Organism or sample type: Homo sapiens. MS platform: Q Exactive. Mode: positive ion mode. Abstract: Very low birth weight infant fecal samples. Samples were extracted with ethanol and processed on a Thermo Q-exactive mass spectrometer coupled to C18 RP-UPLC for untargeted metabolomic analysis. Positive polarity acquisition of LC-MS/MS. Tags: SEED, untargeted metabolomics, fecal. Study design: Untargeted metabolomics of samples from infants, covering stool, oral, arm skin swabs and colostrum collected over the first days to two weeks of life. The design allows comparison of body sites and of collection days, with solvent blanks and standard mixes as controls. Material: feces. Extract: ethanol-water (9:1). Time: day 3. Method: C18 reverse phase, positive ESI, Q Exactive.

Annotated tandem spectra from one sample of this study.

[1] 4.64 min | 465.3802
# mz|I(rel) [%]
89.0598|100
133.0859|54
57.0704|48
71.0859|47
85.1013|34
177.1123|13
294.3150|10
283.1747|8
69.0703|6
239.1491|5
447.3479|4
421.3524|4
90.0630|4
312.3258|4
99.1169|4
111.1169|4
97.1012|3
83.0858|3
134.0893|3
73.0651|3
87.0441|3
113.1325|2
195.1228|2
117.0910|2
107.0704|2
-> Likely formula C25H52O7 ([M+H]+, ion C25H53O7+). Likely class: Organooxygen compounds.
Possible structures for C25H52O7 [M+H]+ (probability): CCCCCCCCCCCCCOCCOCCOCCOCCOCCOCCO 0.30; CC(C)CCCCCCCCCCOCCOCCOCCOCCOCCOCCO 0.12; none of these 0.58
Peak assignments: 421.3524 = C23H49O6+ (loss of C2H4O); 283.1747 = C12H27O7+ (loss of C13H26); 239.1491 = C10H23O6+; 85.1013 = C6H13+; 71.0859 = C5H11+; 69.0703 = C5H9+; 57.0704 = C4H9+

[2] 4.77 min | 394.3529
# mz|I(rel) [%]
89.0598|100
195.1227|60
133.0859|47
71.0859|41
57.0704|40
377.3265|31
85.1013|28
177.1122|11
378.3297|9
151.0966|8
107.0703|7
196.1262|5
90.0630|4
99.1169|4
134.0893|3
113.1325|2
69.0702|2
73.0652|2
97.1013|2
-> Likely formula C21H44O5 ([M+NH4]+, ion C21H48NO5+). Likely class: Organooxygen compounds.
Possible structures for C21H44O5 [M+NH4]+ (probability): 2-[2-[2-(2-tridecoxyethoxy)ethoxy]ethoxy]ethanol, CCCCCCCCCCCCCOCCOCCOCCOCCO 0.30; 2-[2-[2-[2-(11-methyldodecoxy)ethoxy]ethoxy]ethoxy]ethanol, CC(C)CCCCCCCCCCOCCOCCOCCOCCO 0.05; none of these 0.65
Peak assignments: 377.3265 = C21H45O5+ (loss of NH3); 195.1227 = C8H19O5+ (loss of C13H29N); 151.0966 = C6H15O4+; 107.0703 = C4H11O3+; 85.1013 = C6H13+; 71.0859 = C5H11+; 57.0704 = C4H9+

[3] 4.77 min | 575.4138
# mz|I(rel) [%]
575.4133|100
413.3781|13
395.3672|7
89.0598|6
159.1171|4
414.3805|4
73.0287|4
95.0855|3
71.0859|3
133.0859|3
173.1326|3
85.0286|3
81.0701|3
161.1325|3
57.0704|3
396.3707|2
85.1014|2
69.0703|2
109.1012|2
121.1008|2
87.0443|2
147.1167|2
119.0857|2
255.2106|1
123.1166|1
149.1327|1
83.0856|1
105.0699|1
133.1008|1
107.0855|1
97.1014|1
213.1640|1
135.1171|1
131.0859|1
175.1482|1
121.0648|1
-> Likely formula C29H60O9 ([M+Na]+, ion C29H60NaO9+). Likely class: Organooxygen compounds. Another ion of the same compound would help confirm this.
Peak assignments: 575.4133 = precursor; 255.2106 = C19H27+; 213.1640 = C16H21+; 175.1482 = C13H19+; 173.1326 = C13H17+; 161.1325 = C12H17+; 159.1171 = C12H15+; 149.1327 = C11H17+; 147.1167 = C11H15+; 135.1171 = C10H15+; 133.1008 = C10H13+; 133.0859 = C6H13O3+; 131.0859 = C10H11+; 123.1166 = C9H15+; 121.1008 = C9H13+; 121.0648 = C8H9O+; 119.0857 = C9H11+; 109.1012 = C8H13+; 107.0855 = C8H11+; 105.0699 = C8H9+; 97.1014 = C7H13+; 95.0855 = C7H11+; 89.0598 = C4H9O2+; 87.0443 = C4H7O2+; 85.1014 = C6H13+; 85.0286 = C4H5O2+; 83.0856 = C6H11+; 81.0701 = C6H9+; 73.0287 = C3H5O2+; 71.0859 = C5H11+; 69.0703 = C5H9+; 57.0704 = C4H9+

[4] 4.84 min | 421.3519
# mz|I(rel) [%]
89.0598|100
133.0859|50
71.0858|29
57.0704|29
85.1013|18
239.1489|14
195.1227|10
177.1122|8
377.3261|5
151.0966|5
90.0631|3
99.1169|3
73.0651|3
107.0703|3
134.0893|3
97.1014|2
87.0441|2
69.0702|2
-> Likely formula C23H48O6 ([M+H]+, ion C23H49O6+). Likely class: Organooxygen compounds.
Possible structures for C23H48O6 [M+H]+ (probability): 2-[2-[2-[2-(2-tridecoxyethoxy)ethoxy]ethoxy]ethoxy]ethanol, CCCCCCCCCCCCCOCCOCCOCCOCCOCCO 0.48; none of these 0.52
Peak assignments: 377.3261 = C21H45O5+ (loss of C2H4O); 239.1489 = C10H23O6+ (loss of C13H26); 195.1227 = C8H19O5+; 151.0966 = C6H15O4+; 85.1013 = C6H13+; 71.0858 = C5H11+; 57.0704 = C4H9+

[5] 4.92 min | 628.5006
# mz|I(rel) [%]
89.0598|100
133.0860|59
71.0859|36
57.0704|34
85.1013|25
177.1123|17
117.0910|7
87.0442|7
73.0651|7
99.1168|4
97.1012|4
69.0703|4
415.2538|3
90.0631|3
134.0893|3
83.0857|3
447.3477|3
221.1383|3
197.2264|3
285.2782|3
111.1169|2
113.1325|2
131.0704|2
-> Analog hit: Polidocanol | CCCCCCCCCCCCOCCOCCOCCOCCOCCOCCOCCOCCOCCO | [M+NH4]+ | delta +28.0313 | +C2H4. 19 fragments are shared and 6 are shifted. That gives C32H66O10 ([M+NH4]+). Reads as C2H4 more (chain two carbons longer, or two methyls).
Peak assignments: 415.2538 = C18H39O10+; 285.2782 = C18H37O2+; 221.1383 = C10H21O5+; 197.2264 = C14H29+; 177.1123 = C8H17O4+; 133.0860 = C6H13O3+; 131.0704 = C6H11O3+; 117.0910 = C6H13O2+; 113.1325 = C8H17+; 111.1169 = C8H15+; 99.1168 = C7H15+; 97.1012 = C7H13+; 89.0598 = C4H9O2+; 87.0442 = C4H7O2+; 85.1013 = C6H13+; 83.0857 = C6H11+; 73.0651 = C4H9O+; 71.0859 = C5H11+; 69.0703 = C5H9+; 57.0704 = C4H9+

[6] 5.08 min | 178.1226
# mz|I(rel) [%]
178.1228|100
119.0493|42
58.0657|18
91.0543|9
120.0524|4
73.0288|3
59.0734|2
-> Composition C11H16NO+; not identified further. Likely class: Benzene and substituted derivatives.
Possible structures for C11H16NO [M]+ (probability): (3-formylphenyl)methyl-trimethylazanium, C[N+](C)(C)Cc1cccc(C=O)c1 0.34; (2-formylphenyl)methyl-trimethylazanium, C[N+](C)(C)Cc1ccccc1C=O 0.27; trimethyl(phenacyl)azanium, C[N+](C)(C)CC(=O)c1ccccc1 0.16; (4-formylphenyl)methyl-trimethylazanium, C[N+](C)(C)Cc1ccc(C=O)cc1 0.04; none of these 0.19
Peak assignments: 178.1228 = precursor; 119.0493 = C8H7O+ (loss of C3H9N); 91.0543 = C7H7+ (loss of C4H9NO); 58.0657 = C3H8N+ (loss of C8H8O)

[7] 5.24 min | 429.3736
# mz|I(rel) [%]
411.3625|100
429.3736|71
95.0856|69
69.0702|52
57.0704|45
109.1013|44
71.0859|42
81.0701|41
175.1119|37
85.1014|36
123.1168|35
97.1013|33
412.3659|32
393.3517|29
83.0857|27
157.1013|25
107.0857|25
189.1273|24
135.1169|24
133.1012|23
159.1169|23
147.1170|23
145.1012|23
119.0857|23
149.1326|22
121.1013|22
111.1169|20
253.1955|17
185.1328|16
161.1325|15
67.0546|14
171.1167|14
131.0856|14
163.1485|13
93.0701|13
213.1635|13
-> Level 3: related to the [M+H-H2O]+ ion of cholestan-6-oxo-3,5-diol (LMST01010126), CC(C)CCCC(C)C1CCC2C3CC(=O)C4(O)CC(O)CCC4(C)C3CCC12C, with +C2H4 (+28.0313 Da). 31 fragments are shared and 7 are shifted. That gives C29H49O2+. The link is tentative.
Peak assignments: 429.3736 = precursor; 411.3625 = C29H47O+ (loss of H2O); 393.3517 = C29H45+ (loss of 2 H2O); 213.1635 = C16H21+; 189.1273 = C13H17O+; 185.1328 = C14H17+; 175.1119 = C12H15O+; 171.1167 = C13H15+; 163.1485 = C12H19+; 161.1325 = C12H17+; 159.1169 = C12H15+; 157.1013 = C12H13+; 149.1326 = C11H17+; 147.1170 = C11H15+; 145.1012 = C11H13+; 135.1169 = C10H15+; 133.1012 = C10H13+; 131.0856 = C10H11+; 123.1168 = C9H15+; 121.1013 = C9H13+; 119.0857 = C9H11+; 111.1169 = C8H15+; 109.1013 = C8H13+; 107.0857 = C8H11+; 97.1013 = C7H13+; 95.0856 = C7H11+; 93.0701 = C7H9+; 85.1014 = C6H13+; 83.0857 = C6H11+; 81.0701 = C6H9+; 71.0859 = C5H11+; 69.0702 = C5H9+; 67.0546 = C5H7+; 57.0704 = C4H9+

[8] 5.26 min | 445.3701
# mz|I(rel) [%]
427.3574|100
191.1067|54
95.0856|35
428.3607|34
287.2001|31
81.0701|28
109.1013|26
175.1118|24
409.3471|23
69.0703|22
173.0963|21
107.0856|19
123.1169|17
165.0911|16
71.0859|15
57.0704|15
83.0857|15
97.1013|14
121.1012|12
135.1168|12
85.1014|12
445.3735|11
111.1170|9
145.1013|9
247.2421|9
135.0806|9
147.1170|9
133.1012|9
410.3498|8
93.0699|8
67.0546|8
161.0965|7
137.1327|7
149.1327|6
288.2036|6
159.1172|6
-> Likely formula C29H48O3 ([M+H]+, ion C29H49O3+). Likely class: Steroids and steroid derivatives.
Peak assignments: 427.3574 = C29H47O2+ (loss of H2O); 409.3471 = C29H45O+ (loss of 2 H2O); 287.2001 = C19H27O2+ (loss of C10H22O); 247.2421 = C18H31+ (loss of C11H18O3); 191.1067 = C12H15O2+; 175.1118 = C12H15O+; 173.0963 = C12H13O+; 165.0911 = C10H13O2+; 161.0965 = C11H13O+; 159.1172 = C12H15+; 149.1327 = C11H17+; 147.1170 = C11H15+; 145.1013 = C11H13+; 137.1327 = C10H17+; 135.1168 = C10H15+; 135.0806 = C9H11O+; 133.1012 = C10H13+; 123.1169 = C9H15+; 121.1012 = C9H13+; 111.1170 = C8H15+; 109.1013 = C8H13+; 107.0856 = C8H11+; 97.1013 = C7H13+; 95.0856 = C7H11+; 93.0699 = C7H9+; 85.1014 = C6H13+; 83.0857 = C6H11+; 81.0701 = C6H9+; 71.0859 = C5H11+; 69.0703 = C5H9+; 67.0546 = C5H7+; 57.0704 = C4H9+

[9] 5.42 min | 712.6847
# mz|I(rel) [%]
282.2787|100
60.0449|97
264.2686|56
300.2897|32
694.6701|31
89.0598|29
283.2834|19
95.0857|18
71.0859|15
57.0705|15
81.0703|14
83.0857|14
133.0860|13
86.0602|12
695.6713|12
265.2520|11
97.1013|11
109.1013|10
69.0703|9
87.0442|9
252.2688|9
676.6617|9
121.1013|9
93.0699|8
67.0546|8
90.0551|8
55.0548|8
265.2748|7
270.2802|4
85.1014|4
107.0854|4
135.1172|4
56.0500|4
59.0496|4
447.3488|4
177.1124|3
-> Likely formula C44H89NO5 ([M+H]+, ion C44H90NO5+). Likely class: Sphingolipids.
Peak assignments: 694.6701 = C44H88NO4+ (loss of H2O); 676.6617 = C44H86NO3+ (loss of 2 H2O); 300.2897 = C18H38NO2+; 282.2787 = C18H36NO+; 270.2802 = C17H36NO+; 265.2520 = C18H33O+; 264.2686 = C18H34N+; 252.2688 = C17H34N+; 135.1172 = C10H15+; 121.1013 = C9H13+; 109.1013 = C8H13+; 107.0854 = C8H11+; 97.1013 = C7H13+; 95.0857 = C7H11+; 93.0699 = C7H9+; 90.0551 = C3H8NO2+; 87.0442 = C4H7O2+; 86.0602 = C4H8NO+; 85.1014 = C6H13+; 83.0857 = C6H11+; 81.0703 = C6H9+; 71.0859 = C5H11+; 69.0703 = C5H9+; 67.0546 = C5H7+; 60.0449 = C2H6NO+; 59.0496 = C3H7O+; 57.0705 = C4H9+; 56.0500 = C3H6N+; 55.0548 = C4H7+

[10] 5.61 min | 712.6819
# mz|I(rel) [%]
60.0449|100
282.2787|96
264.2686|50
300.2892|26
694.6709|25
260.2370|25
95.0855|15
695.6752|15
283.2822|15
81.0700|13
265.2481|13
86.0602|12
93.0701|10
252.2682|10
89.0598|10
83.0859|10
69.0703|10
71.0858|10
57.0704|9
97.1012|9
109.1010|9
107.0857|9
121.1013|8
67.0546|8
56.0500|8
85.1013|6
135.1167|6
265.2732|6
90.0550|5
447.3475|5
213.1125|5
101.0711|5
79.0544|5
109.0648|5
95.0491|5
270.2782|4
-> Composition C44H90NO5+; not identified further. Likely class: Sphingolipids.
Peak assignments: 694.6709 = C44H88NO4+ (loss of H2O); 300.2892 = C18H38NO2+; 282.2787 = C18H36NO+; 270.2782 = C17H36NO+; 264.2686 = C18H34N+; 260.2370 = C18H30N+; 252.2682 = C17H34N+; 213.1125 = C11H17O4+; 135.1167 = C10H15+; 121.1013 = C9H13+; 109.1010 = C8H13+; 109.0648 = C7H9O+; 107.0857 = C8H11+; 97.1012 = C7H13+; 95.0855 = C7H11+; 95.0491 = C6H7O+; 93.0701 = C7H9+; 90.0550 = C3H8NO2+; 86.0602 = C4H8NO+; 85.1013 = C6H13+; 83.0859 = C6H11+; 81.0700 = C6H9+; 79.0544 = C6H7+; 71.0858 = C5H11+; 69.0703 = C5H9+; 67.0546 = C5H7+; 60.0449 = C2H6NO+; 57.0704 = C4H9+; 56.0500 = C3H6N+

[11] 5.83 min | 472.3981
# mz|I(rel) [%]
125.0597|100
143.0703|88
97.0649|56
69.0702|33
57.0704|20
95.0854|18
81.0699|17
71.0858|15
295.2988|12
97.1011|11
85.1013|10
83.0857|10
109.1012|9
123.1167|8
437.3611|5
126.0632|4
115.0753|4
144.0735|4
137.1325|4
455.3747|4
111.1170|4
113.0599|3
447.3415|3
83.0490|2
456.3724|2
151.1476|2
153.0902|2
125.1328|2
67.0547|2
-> Likely formula C27H50O5 ([M+NH4]+, ion C27H54NO5+). Likely class: Fatty Acyls.
Peak assignments: 437.3611 = C27H49O4+ (loss of H2O + NH3); 295.2988 = C20H39O+ (loss of C7H15NO4); 143.0703 = C7H11O3+; 125.0597 = C7H9O2+; 123.1167 = C9H15+; 115.0753 = C6H11O2+; 109.1012 = C8H13+; 97.1011 = C7H13+; 97.0649 = C6H9O+; 95.0854 = C7H11+; 85.1013 = C6H13+; 83.0857 = C6H11+; 81.0699 = C6H9+; 71.0858 = C5H11+; 69.0702 = C5H9+; 57.0704 = C4H9+

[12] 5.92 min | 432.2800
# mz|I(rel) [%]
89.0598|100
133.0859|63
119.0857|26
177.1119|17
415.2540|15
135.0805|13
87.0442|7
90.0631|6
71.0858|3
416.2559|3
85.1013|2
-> [M+NH4]+ of C18H38O10: Nonaethylene glycol, OCCOCCOCCOCCOCCOCCOCCOCCOCCO. Likely class: Organooxygen compounds.
Possible structures for C18H38O10 [M+NH4]+ (probability): Nonaethylene glycol, OCCOCCOCCOCCOCCOCCOCCOCCOCCO 0.91; none of these 0.09
Peak assignments: 415.2540 = C18H39O10+ (loss of NH3); 177.1119 = C8H17O4+ (*CCOCCOCCOCCO); 135.0805 = C9H11O+; 133.0859 = C6H13O3+ (*CCOCCOCCO); 119.0857 = C9H11+; 89.0598 = C4H9O2+ (*CCOCCO); 87.0442 = C4H7O2+

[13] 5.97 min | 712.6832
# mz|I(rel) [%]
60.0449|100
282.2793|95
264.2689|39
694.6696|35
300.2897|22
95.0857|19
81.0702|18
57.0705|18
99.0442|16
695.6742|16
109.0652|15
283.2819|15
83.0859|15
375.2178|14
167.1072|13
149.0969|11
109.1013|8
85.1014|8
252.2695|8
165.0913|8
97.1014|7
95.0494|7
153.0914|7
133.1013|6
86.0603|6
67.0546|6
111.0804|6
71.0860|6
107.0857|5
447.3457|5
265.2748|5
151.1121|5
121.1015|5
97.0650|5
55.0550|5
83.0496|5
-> Composition C44H90NO5+; not identified further. Likely class: Sphingolipids.
Peak assignments: 694.6696 = C44H88NO4+ (loss of H2O); 300.2897 = C18H38NO2+; 282.2793 = C18H36NO+; 264.2689 = C18H34N+; 252.2695 = C17H34N+; 167.1072 = C10H15O2+; 165.0913 = C10H13O2+; 153.0914 = C9H13O2+; 151.1121 = C10H15O+; 149.0969 = C10H13O+; 133.1013 = C10H13+; 121.1015 = C9H13+; 111.0804 = C7H11O+; 109.1013 = C8H13+; 109.0652 = C7H9O+; 107.0857 = C8H11+; 99.0442 = C5H7O2+; 97.1014 = C7H13+; 97.0650 = C6H9O+; 95.0857 = C7H11+; 95.0494 = C6H7O+; 86.0603 = C4H8NO+; 85.1014 = C6H13+; 83.0859 = C6H11+; 83.0496 = C5H7O+; 81.0702 = C6H9+; 71.0860 = C5H11+; 67.0546 = C5H7+; 60.0449 = C2H6NO+; 57.0705 = C4H9+; 55.0550 = C4H7+

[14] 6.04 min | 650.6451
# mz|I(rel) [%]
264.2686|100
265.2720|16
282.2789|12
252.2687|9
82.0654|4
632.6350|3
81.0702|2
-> ceramide; Cer 18:1;O2/24:0; C42H83NO3; [M+H]+.
Peak assignments: 282.2789 = C18H36NO+; 264.2686 = C18H34N+; 252.2687 = C17H34N+; 82.0654 = C5H8N+

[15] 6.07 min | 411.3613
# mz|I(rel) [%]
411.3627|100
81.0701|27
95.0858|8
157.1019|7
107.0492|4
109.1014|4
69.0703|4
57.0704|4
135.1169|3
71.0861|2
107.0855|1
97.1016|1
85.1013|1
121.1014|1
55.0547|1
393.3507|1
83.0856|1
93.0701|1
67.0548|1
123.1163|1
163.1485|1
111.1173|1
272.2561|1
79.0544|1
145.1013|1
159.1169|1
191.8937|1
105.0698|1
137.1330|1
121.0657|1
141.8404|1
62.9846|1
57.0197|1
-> Composition C29H47O+; not identified further. Likely class: Steroids and steroid derivatives.
Peak assignments: 411.3627 = precursor; 393.3507 = C29H45+ (loss of H2O); 163.1485 = C12H19+; 157.1019 = C12H13+; 135.1169 = C10H15+; 123.1163 = C9H15+; 121.1014 = C9H13+; 109.1014 = C8H13+; 107.0855 = C8H11+; 107.0492 = C7H7O+; 97.1016 = C7H13+; 95.0858 = C7H11+; 93.0701 = C7H9+; 85.1013 = C6H13+; 83.0856 = C6H11+; 81.0701 = C6H9+; 71.0861 = C5H11+; 69.0703 = C5H9+; 67.0548 = C5H7+; 57.0704 = C4H9+; 55.0547 = C4H7+

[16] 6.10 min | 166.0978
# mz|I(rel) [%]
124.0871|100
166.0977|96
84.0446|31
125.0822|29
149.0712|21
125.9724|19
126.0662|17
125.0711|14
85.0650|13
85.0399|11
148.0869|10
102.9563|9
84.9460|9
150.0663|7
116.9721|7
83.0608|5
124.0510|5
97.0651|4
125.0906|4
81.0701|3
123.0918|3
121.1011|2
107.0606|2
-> Composition C8H12N3O+; not identified further.
Peak assignments: 166.0977 = precursor; 150.0663 = C7H8N3O+ (loss of CH4); 149.0712 = C8H9N2O+ (loss of NH3); 148.0869 = C8H10N3+ (loss of H2O); 126.0662 = C5H8N3O+ (loss of C3H4); 125.0711 = C6H9N2O+ (loss of C2H3N); 124.0871 = C6H10N3+ (loss of C2H2O); 124.0510 = C5H6N3O+ (loss of C3H6); 97.0651 = C6H9O+ (loss of C2H3N3); 85.0650 = C5H9O+ (loss of C3H3N3); 85.0399 = C3H5N2O+ (loss of C5H7N); 84.0446 = C4H6NO+ (loss of C4H6N2); 83.0608 = C4H7N2+ (loss of C4H5NO)

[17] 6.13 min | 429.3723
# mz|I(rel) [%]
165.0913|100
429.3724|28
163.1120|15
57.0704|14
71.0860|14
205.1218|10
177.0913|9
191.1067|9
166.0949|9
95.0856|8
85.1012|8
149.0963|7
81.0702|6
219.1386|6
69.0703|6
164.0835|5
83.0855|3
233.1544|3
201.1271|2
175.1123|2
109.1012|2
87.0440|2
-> Composition C29H49O2+; not identified further. Likely class: Prenol lipids.
Possible structures (probability): Cc1c(C)c2c(c(C)c1O)C=CC(C)(CCCC(C)CCCC(C)CCCC(C)C)O2 as [M+H]+ 0.12; Tocopherylquinone, CC1=C(C)C(=O)C(CCC(C)(O)CCCC(C)CCCC(C)CCCC(C)C)=C(C)C1=O as [M+H-H2O]+ 0.09; Cc1c(C)c2c(c(C)c1O)CCC(C)(CCCC(C)CCCC(C)CCCC(C)(C)O)O2 as [M+H-H2O]+ 0.04; 13-hydroxy-alpha-tocopherol, Cc1c(C)c2c(c(C)c1O)CCC(C)(CCCC(C)CCCC(C)CCCC(C)CO)O2 as [M+H-H2O]+ 0.03; none of these 0.72
Peak assignments: 429.3724 = precursor; 219.1386 = C14H19O2+; 205.1218 = C13H17O2+; 191.1067 = C12H15O2+; 177.0913 = C11H13O2+; 165.0913 = C10H13O2+; 163.1120 = C11H15O+; 149.0963 = C10H13O+; 95.0856 = C7H11+; 85.1012 = C6H13+; 81.0702 = C6H9+; 71.0860 = C5H11+; 69.0703 = C5H9+; 57.0704 = C4H9+

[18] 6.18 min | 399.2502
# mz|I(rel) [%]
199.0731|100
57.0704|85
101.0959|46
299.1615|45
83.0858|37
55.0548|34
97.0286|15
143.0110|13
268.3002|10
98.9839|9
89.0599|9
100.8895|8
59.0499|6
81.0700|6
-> Composition C18H40O7P+; not identified further.
Peak assignments: 299.1615 = C12H28O6P+ (loss of C6H12O); 199.0731 = C6H16O5P+; 143.0110 = C2H8O5P+; 101.0959 = C6H13O+; 98.9839 = H4O4P+; 97.0286 = C5H5O2+; 89.0599 = C4H9O2+; 83.0858 = C6H11+; 81.0700 = C6H9+; 59.0499 = C3H7O+; 57.0704 = C4H9+; 55.0548 = C4H7+
